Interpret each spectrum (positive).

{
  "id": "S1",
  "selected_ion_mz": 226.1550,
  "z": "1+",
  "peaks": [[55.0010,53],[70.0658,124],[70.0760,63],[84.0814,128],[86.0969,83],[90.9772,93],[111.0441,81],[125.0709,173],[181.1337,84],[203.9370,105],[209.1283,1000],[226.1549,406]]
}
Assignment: C11H20N3O2+; most likely C11H19N3O2 as [M+H]+. No structure assigned. Confidence 0.85. Retention time: 2.4 min.
Peak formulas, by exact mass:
226.1549: precursor
209.1283: C11H17N2O2+ (NH3 lost)
181.1337: C10H17N2O+ (CH3NO lost)
125.0709: C6H9N2O+ (C5H11NO lost)
111.0441: C6H7O2+ (C5H13N3 lost)
86.0969: C5H12N+ (C6H8N2O2 lost)
84.0814: C5H10N+ (C6H10N2O2 lost)
70.0658: C4H8N+ (C7H12N2O2 lost)
Ranked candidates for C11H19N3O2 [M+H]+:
NCCCCC1NC(=O)C2CCCN2C1=O (0.35)
none of these (0.65)

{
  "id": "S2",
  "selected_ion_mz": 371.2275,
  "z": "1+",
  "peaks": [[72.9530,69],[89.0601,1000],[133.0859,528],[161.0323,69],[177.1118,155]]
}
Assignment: C16H34O9, seen as [M+H]+; assigned to Octaethylene glycol, OCCOCCOCCOCCOCCOCCOCCOCCO. Class: Organooxygen compounds. Confidence 0.91. Retention time: 2.5 min.
Peak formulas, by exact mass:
177.1118: C8H17O4+ (*CCOCCOCCOCCO)
133.0859: C6H13O3+ (*CCOCCOCCO)
89.0601: C4H9O2+ (*CCOCCO)
Ranked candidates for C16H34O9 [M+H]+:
Octaethylene glycol, OCCOCCOCCOCCOCCOCCOCCOCCO (0.91)
none of these (0.09)

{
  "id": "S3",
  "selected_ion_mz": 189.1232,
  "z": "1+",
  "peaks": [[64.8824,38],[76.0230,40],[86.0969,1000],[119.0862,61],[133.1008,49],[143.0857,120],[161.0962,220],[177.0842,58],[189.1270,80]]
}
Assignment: C8H17N2O3+; most likely C8H16N2O3 as [M+H]+. No structure assigned. Confidence 0.92. Retention time: 2.6 min.
Peak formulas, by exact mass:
86.0969: C5H12N+ (C3H5NO3 lost)
Ranked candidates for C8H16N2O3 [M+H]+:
Gly-Leu, CC(C)CC(NC(=O)CN)C(=O)O (0.10)
none of these (0.90)

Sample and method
Sample origin: Rattus norvegicus
Mass spectrometer: Q Exactive
Run details: extract: methanol-water methanol-water (1:1); sleep: ad libitum; strain: Sprague Dawley; treatment: control diet; latitude and longitude as deposited: 42.06 N, 87.67 W; material: feces; method: C18 reverse phase, positive mode, Q Exactive; time: time point 3
Dataset: ONR Primary - Stool and Plasma
Keywords: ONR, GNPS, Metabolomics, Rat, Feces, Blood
